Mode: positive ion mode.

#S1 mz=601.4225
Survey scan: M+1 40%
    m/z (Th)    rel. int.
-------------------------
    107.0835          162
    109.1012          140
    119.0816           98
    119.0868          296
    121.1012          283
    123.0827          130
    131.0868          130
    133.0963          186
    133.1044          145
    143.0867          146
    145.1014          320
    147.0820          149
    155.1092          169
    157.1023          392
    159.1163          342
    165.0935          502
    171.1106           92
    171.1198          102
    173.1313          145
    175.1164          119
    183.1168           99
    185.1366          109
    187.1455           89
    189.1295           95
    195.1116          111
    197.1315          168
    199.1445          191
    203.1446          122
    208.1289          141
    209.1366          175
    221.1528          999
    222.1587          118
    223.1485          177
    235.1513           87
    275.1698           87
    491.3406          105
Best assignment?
The ion is C40H57O4+. Likely class: Prenol lipids. tR 2.8 min. CE 20.
Assigned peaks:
  223.1485 C17H19+
  221.1528 C14H21O2+
  203.1446 C14H19O+
  197.1315 C15H17+
  189.1295 C13H17O+
  183.1168 C14H15+
  173.1313 C13H17+
  159.1163 C12H15+
  157.1023 C12H13+
  147.0820 C10H11O+
  145.1014 C11H13+
  143.0867 C11H11+
  131.0868 C10H11+
  119.0868 C9H11+
  109.1012 C8H13+

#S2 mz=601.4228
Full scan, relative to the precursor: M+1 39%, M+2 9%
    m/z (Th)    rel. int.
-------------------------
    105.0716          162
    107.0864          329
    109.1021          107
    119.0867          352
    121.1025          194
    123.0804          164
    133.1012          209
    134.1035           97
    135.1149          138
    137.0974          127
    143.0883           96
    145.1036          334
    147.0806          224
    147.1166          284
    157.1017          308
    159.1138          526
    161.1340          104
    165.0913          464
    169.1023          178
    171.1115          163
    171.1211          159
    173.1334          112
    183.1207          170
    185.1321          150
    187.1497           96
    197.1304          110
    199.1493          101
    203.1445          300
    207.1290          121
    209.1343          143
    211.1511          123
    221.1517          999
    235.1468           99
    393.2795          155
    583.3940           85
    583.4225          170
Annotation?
The ion is C40H57O4+. tR 2.8 min. CE 20.
Assigned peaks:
  393.2795 C27H37O2+
  235.1468 C18H19+
  221.1517 C14H21O2+
  209.1343 C16H17+
  203.1445 C14H19O+
  199.1493 C15H19+
  197.1304 C15H17+
  187.1497 C14H19+
  185.1321 C14H17+
  173.1334 C13H17+
  169.1023 C13H13+
  165.0913 C10H13O2+
  161.1340 C12H17+
  157.1017 C12H13+
  147.1166 C11H15+
  147.0806 C10H11O+
  137.0974 C9H13O+
  133.1012 C10H13+
  123.0804 C8H11O+
  119.0867 C9H11+
  109.1021 C8H13+
  107.0864 C8H11+
  105.0716 C8H9+

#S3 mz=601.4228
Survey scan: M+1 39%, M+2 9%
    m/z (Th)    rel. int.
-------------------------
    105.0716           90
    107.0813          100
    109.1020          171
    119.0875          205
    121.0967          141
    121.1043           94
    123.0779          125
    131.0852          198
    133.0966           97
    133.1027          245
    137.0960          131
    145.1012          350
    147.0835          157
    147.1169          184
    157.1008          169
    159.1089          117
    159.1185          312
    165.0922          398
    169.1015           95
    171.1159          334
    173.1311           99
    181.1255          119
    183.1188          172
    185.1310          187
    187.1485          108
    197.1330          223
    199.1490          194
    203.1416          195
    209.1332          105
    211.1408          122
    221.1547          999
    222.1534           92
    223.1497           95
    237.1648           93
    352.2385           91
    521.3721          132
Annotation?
The ion is C40H57O4+. Likely class: Prenol lipids. tR 2.8 min. CE 20.
Assigned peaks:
  521.3721 C38H49O+ loss of C2H8O3
  237.1648 C18H21+
  223.1497 C17H19+
  221.1547 C14H21O2+
  209.1332 C16H17+
  203.1416 C14H19O+
  199.1490 C15H19+
  197.1330 C15H17+
  187.1485 C14H19+
  185.1310 C14H17+
  183.1188 C14H15+
  173.1311 C13H17+
  171.1159 C13H15+
  169.1015 C13H13+
  165.0922 C10H13O2+
  159.1185 C12H15+
  157.1008 C12H13+
  147.1169 C11H15+
  145.1012 C11H13+
  137.0960 C9H13O+
  133.1027 C10H13+
  131.0852 C10H11+
  109.1020 C8H13+
  105.0716 C8H9+

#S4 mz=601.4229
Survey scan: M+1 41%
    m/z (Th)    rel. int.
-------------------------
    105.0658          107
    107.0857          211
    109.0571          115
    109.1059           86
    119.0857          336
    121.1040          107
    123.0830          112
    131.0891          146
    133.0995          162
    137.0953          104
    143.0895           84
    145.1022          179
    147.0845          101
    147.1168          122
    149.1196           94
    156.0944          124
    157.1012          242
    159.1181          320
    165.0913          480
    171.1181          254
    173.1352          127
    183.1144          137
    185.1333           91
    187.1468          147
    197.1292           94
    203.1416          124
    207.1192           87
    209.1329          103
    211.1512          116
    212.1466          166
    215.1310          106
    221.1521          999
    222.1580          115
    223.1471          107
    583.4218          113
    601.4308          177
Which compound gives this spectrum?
The ion is C40H57O4+. tR 2.8 min. CE 20.
Assigned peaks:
  601.4308 precursor
  223.1471 C17H19+
  221.1521 C14H21O2+
  209.1329 C16H17+
  207.1192 C16H15+
  203.1416 C14H19O+
  187.1468 C14H19+
  185.1333 C14H17+
  171.1181 C13H15+
  165.0913 C10H13O2+
  159.1181 C12H15+
  157.1012 C12H13+
  147.1168 C11H15+
  145.1022 C11H13+
  137.0953 C9H13O+
  133.0995 C10H13+
  119.0857 C9H11+
  107.0857 C8H11+

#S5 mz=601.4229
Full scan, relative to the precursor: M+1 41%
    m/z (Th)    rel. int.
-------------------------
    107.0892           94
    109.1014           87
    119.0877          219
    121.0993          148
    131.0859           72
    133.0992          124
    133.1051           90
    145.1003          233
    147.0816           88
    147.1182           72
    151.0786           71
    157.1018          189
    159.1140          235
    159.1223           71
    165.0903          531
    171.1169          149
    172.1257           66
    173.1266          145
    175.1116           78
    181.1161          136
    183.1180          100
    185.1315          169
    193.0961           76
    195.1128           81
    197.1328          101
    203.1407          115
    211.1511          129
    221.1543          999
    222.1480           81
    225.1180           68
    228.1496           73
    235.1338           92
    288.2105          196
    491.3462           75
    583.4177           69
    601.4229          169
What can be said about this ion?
The ion is C40H57O4+. Likely class: Prenol lipids. tR 2.8 min. CE 20.
Assigned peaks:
  601.4229 precursor
  583.4177 C40H55O3+ loss of H2O
  235.1338 C14H19O3+
  221.1543 C14H21O2+
  197.1328 C15H17+
  185.1315 C14H17+
  183.1180 C14H15+
  175.1116 C12H15O+
  171.1169 C13H15+
  165.0903 C10H13O2+
  157.1018 C12H13+
  147.1182 C11H15+
  147.0816 C10H11O+
  145.1003 C11H13+
  131.0859 C10H11+
  109.1014 C8H13+

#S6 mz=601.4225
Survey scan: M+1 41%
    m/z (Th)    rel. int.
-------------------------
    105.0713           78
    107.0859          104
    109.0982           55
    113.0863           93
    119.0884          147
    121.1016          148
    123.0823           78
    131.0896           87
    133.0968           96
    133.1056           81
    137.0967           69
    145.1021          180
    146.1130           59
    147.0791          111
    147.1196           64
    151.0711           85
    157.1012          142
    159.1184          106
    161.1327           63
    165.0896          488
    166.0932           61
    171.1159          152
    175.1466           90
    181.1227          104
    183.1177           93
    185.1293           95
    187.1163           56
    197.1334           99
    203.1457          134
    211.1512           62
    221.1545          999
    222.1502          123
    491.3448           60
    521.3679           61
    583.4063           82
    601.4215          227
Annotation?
The ion is C40H57O4+. tR 2.8 min. CE 20.
Assigned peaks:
  601.4215 precursor
  521.3679 C34H49O4+ loss of C6H8
  221.1545 C14H21O2+
  197.1334 C15H17+
  183.1177 C14H15+
  181.1227 C11H17O2+
  175.1466 C13H19+
  171.1159 C13H15+
  165.0896 C10H13O2+
  161.1327 C12H17+
  159.1184 C12H15+
  157.1012 C12H13+
  147.0791 C10H11O+
  145.1021 C11H13+
  137.0967 C9H13O+
  123.0823 C8H11O+
  107.0859 C8H11+
  105.0713 C8H9+

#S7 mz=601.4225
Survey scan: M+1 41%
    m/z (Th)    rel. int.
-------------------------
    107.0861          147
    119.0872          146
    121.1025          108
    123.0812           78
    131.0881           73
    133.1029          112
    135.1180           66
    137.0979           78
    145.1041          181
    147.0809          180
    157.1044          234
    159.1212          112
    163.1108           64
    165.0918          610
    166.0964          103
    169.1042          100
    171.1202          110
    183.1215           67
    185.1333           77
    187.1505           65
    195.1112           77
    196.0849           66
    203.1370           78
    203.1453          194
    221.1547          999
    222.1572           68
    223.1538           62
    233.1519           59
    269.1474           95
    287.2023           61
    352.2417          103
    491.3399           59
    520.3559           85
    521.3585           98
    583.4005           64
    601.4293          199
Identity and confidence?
The ion is C40H57O4+. tR 2.8 min. CE 20.
Assigned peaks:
  601.4293 precursor
  521.3585 C34H49O4+ loss of C6H8
  287.2023 C19H27O2+
  233.1519 C15H21O2+
  221.1547 C14H21O2+
  203.1453 C14H19O+
  185.1333 C14H17+
  165.0918 C10H13O2+
  163.1108 C11H15O+
  147.0809 C10H11O+
  135.1180 C10H15+
  133.1029 C10H13+
  123.0812 C8H11O+
  119.0872 C9H11+
  107.0861 C8H11+

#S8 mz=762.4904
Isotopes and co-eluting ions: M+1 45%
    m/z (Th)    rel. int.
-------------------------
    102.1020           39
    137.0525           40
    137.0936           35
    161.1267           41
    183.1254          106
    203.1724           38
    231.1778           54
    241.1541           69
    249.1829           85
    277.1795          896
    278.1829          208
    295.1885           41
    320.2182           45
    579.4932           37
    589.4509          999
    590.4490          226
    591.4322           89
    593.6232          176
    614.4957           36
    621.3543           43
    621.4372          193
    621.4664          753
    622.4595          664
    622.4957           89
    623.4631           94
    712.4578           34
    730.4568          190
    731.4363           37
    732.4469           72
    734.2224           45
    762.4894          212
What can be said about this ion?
No confident match or formula. tR 2.8 min. CE 20.

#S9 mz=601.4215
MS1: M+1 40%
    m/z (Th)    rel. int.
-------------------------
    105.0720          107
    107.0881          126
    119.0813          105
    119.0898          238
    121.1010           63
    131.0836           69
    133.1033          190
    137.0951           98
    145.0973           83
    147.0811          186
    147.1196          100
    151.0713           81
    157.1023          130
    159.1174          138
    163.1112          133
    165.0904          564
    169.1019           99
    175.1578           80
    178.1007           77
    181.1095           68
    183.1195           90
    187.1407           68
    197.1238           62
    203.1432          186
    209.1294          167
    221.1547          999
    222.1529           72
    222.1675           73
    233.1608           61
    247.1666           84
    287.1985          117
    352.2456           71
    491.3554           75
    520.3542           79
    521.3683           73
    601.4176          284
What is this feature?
The ion is C40H57O4+. Likely class: Prenol lipids. tR 2.9 min. CE 20.
Assigned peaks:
  521.3683 C34H49O4+ loss of C6H8
  491.3554 C33H47O3+ loss of C7H10O
  287.1985 C19H27O2+
  247.1666 C16H23O2+
  221.1547 C14H21O2+
  203.1432 C14H19O+
  169.1019 C13H13+
  165.0904 C10H13O2+
  163.1112 C11H15O+
  159.1174 C12H15+
  157.1023 C12H13+
  147.0811 C10H11O+
  137.0951 C9H13O+

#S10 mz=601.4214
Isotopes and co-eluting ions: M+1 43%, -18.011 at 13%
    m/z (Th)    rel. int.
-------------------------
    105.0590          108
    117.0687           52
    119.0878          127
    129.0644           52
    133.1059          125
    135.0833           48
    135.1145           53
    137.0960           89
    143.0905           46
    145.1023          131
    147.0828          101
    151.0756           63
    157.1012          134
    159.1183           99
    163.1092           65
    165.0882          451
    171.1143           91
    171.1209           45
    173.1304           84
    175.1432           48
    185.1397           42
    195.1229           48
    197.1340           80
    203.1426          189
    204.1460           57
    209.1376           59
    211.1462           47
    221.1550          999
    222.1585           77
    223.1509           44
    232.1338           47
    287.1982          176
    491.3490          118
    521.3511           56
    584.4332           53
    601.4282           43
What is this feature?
The ion is C40H57O4+. Likely class: Prenol lipids. tR 2.9 min. CE 20.
Assigned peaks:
  601.4282 precursor
  491.3490 C33H47O3+ loss of C7H10O
  287.1982 C19H27O2+
  221.1550 C14H21O2+
  211.1462 C16H19+
  203.1426 C14H19O+
  197.1340 C15H17+
  159.1183 C12H15+
  157.1012 C12H13+
  151.0756 C9H11O2+
  145.1023 C11H13+
  137.0960 C9H13O+
  117.0687 C9H9+

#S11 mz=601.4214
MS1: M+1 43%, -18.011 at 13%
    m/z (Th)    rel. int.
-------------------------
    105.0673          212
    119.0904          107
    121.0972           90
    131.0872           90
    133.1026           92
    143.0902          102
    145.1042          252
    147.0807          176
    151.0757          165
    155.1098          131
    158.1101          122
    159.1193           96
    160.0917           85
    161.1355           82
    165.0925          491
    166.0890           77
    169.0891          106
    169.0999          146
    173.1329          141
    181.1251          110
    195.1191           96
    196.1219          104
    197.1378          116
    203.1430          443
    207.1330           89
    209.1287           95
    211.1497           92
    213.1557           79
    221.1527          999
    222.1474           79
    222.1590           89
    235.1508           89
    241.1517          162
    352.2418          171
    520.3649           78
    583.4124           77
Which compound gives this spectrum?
The ion is C40H57O4+. tR 2.9 min. CE 20.
Assigned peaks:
  583.4124 C40H55O3+ loss of H2O
  235.1508 C18H19+
  221.1527 C14H21O2+
  211.1497 C16H19+
  203.1430 C14H19O+
  173.1329 C13H17+
  169.0999 C13H13+
  165.0925 C10H13O2+
  151.0757 C9H11O2+
  147.0807 C10H11O+
  133.1026 C10H13+
  131.0872 C10H11+

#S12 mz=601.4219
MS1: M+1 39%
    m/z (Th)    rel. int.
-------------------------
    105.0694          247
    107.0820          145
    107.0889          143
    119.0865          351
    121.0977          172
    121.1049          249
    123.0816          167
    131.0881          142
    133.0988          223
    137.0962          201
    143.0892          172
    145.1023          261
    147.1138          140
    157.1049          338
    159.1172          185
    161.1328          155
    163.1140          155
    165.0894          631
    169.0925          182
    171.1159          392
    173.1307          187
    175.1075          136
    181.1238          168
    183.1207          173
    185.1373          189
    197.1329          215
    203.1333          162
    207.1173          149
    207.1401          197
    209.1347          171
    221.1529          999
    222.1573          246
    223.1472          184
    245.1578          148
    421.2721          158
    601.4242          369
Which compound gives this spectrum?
The ion is C40H57O4+. Likely class: Prenol lipids. tR 3.1 min. CE 20.
Assigned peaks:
  601.4242 precursor
  421.2721 C28H37O3+ loss of C12H20O
  223.1472 C17H19+
  221.1529 C14H21O2+
  209.1347 C16H17+
  207.1401 C13H19O2+
  207.1173 C16H15+
  197.1329 C15H17+
  181.1238 C11H17O2+
  173.1307 C13H17+
  171.1159 C13H15+
  165.0894 C10H13O2+
  161.1328 C12H17+
  159.1172 C12H15+
  145.1023 C11H13+
  137.0962 C9H13O+
  123.0816 C8H11O+
  119.0865 C9H11+
  105.0694 C8H9+

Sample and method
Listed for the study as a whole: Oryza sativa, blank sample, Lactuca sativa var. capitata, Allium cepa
Acquired on: Waters Xevo G2 Q-Tof
Sample metadata: organism: Cucumis melo; tissue: leaf, stem; cultivar: Samuki shirouri
Dataset: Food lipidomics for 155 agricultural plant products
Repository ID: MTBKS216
